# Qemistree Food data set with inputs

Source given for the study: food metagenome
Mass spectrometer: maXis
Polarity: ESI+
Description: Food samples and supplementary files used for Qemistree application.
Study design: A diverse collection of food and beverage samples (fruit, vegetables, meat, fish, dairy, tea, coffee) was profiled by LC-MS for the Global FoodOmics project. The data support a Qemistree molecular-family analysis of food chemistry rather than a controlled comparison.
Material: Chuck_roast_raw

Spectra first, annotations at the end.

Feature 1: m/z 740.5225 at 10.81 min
abundant (>40%): 184.073 [C5H15NO4P+]
less abundant (10-40%): 599.502 [C39H67O4+] 600.505
low abundance (<10%): 185.076 601.508
Feature 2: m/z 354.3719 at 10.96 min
abundant (>40%): 354.372 [precursor]
less abundant (10-40%): 336.360 [C23H46N+ (H2O lost)]
low abundance (<10%): 88.075 [C4H10NO+] 102.090 [C5H12NO+] 116.107 [C6H14NO+] 284.293 [C18H38NO+ (C5H10 lost)] 298.309 [C19H40NO+ (C4H8 lost)] 337.359
Feature 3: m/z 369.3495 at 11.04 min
abundant (>40%): 109.100 [C8H13+] 147.115 [C11H15+] 161.131 [C12H17+]
less abundant (10-40%): 81.070 [C6H9+] 95.085 [C7H11+] 105.068 [C8H9+] 107.086 [C8H11+] 119.084 [C9H11+] 121.100 [C9H13+] 123.116 [C9H15+] 133.099 [C10H13+] 135.116 [C10H15+] 145.100 [C11H13+] 148.120 149.131 [C11H17+] 159.117 [C12H15+] 163.147 [C12H19+] 175.147 [C13H19+] 189.164 [C14H21+] 201.161 [C15H21+] 215.177 [C16H23+] 369.349 [precursor]
low abundance (<10%): 93.071 [C7H9+] 162.135 203.178 [C15H23+] 229.193 [C17H25+] 243.210 [C18H27+] 259.240 [C19H31+]
Feature 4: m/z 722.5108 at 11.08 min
abundant (>40%): 359.257 [C23H35O3+]
less abundant (10-40%): 133.100 [C10H13+] 279.268 [C19H35O+] 360.261 361.271 [C23H37O3+] 364.260 581.492 [C39H65O3+]
low abundance (<10%): 95.085 [C7H11+] 97.102 [C7H13+] 105.070 [C8H9+] 107.084 [C8H11+] 109.099 [C8H13+] 117.070 [C9H9+] 119.085 [C9H11+] 121.099 129.054 [C6H9O3+] 129.067 131.086 [C10H11+] 135.117 [C10H15+] 147.116 [C11H15+] 161.128 184.073 201.162 [C15H21+] 266.285 [C18H36N+] 267.289 328.258 362.246 362.274
Feature 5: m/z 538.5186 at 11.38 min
abundant (>40%): 236.236 [C16H30N+] 264.267 [C18H34N+]
less abundant (10-40%): 237.239 252.268 [C17H34N+] 265.270 282.278 [C18H36NO+]
low abundance (<10%): 224.235 [C15H30N+] 254.246 [C16H32NO+] 283.283 520.506 [C34H66NO2+ (H2O lost)]
Feature 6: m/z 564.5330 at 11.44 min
abundant (>40%): 262.252 [C18H32N+]
less abundant (10-40%): 263.255 280.262 [C18H34NO+]
low abundance (<10%): 250.253 [C17H32N+] 546.522 [C36H68NO2+ (H2O lost)]
Feature 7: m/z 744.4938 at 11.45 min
abundant (>40%): 184.073
less abundant (10-40%): 164.009 603.472 [C39H64NaO3+] 701.452 [C39H67NaO7P+ (C2H5N lost)] 702.451 [C38H66NNaO7P+ (C3H6 lost)] 744.493 [precursor]
low abundance (<10%): 120.966 145.998 279.265 359.265 387.288 581.487 600.500 673.630
Feature 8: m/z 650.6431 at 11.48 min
abundant (>40%): 264.267 [C18H34N+]
less abundant (10-40%): 265.271 282.279 [C18H36NO+] 647.418 647.753 648.097 648.437 648.771
low abundance (<10%): 252.267 [C17H34N+] 632.636 [C42H82NO2+ (H2O lost)] 633.637 649.106
Feature 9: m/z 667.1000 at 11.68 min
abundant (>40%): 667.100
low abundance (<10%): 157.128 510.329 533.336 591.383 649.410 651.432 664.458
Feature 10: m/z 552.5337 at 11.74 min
abundant (>40%): 250.252 [C17H32N+]
less abundant (10-40%): 251.254 268.262 [C17H34NO+] 550.628
low abundance (<10%): 238.251 [C16H32N+] 264.270 [C18H34N+] 534.525 [C35H68NO2+ (H2O lost)]
Feature 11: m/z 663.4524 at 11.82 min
abundant (>40%): 495.264 [C30H40O4P+] 551.328 [C34H48O4P+] 607.390 [C38H56O4P+ (C4H8 lost)]
less abundant (10-40%): 439.203 [C26H32O4P+] 496.267 552.333 608.393 663.452 [precursor]
low abundance (<10%): 383.140 [C22H24O4P+] 440.206 497.272 553.335
Feature 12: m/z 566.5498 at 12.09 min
abundant (>40%): 264.268 [C18H34N+]
less abundant (10-40%): 252.268 [C17H34N+] 265.271 282.278 [C18H36NO+]
low abundance (<10%): 283.283 548.538 [C36H70NO2+ (H2O lost)]
Feature 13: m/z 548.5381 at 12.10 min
abundant (>40%): 264.267 [C18H34N+]
less abundant (10-40%): 252.270 [C17H34N+] 265.269 282.279 [C18H36NO+]
low abundance (<10%): 283.281
Feature 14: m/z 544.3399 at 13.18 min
abundant (>40%): 184.073
less abundant (10-40%): 146.981 337.273 [C21H37O3+] 483.249
low abundance (<10%): 185.077 338.278 484.252 542.323

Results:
1 (740.5225): The ion is C41H75NO8P+. Class: Glycerophospholipids. Estimated probability 1.00.
2 (354.3719): Likely formula C23H47NO ([M+H]+, ion C23H48NO+).
3 (369.3495): The ion is C27H45+. Class: Steroids and steroid derivatives. Estimated probability 1.00.
4 (722.5108): The ion is C41H73NO7P+. Class: Glycerophospholipids. Estimated probability 1.00.
5 (538.5186): Fragments are those of a ceramide. Mass fits Cer 34:1;O2, C34H67NO3, as [M+H]+.
6 (564.5330): Likely formula C36H69NO3 ([M+H]+, ion C36H70NO3+). Class: Sphingolipids.
7 (744.4938): The ion is C41H72NNaO7P+. Class: Glycerophospholipids.
8 (650.6431): Cer 18:1;O2/24:0, C42H83NO3, [M+H]+; ceramide by its class-specific fragments. Double-bond positions are not determined.
9 (667.1000): Unassigned.
10 (552.5337): Likely formula C35H69NO3 ([M+H]+, ion C35H70NO3+). Class: Sphingolipids. Estimated probability 1.00.
11 (663.4524): Tris(2,4-di-tert-butylphenyl)phosphate, C42H63O4P, [M+H]+, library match (level 2). SMILES CC(C)(C)c1ccc(OP(=O)(Oc2ccc(C(C)(C)C)cc2C(C)(C)C)Oc2ccc(C(C)(C)C)cc2C(C)(C)C)c(C(C)(C)C)c1. (Organic acids and derivatives > Organic phosphoric acids and derivatives)
12 (566.5498): Fragments are those of a ceramide. Mass fits Cer 18:1;O2/18:0, C36H71NO3, as [M+H]+.
13 (548.5381): Cer 18:1;O2/18:0, C36H71NO3, [M+H-H2O]+; ceramide by its class-specific fragments.
14 (544.3399): [M+H]+ of LPC 20:4, C28H50NO7P.
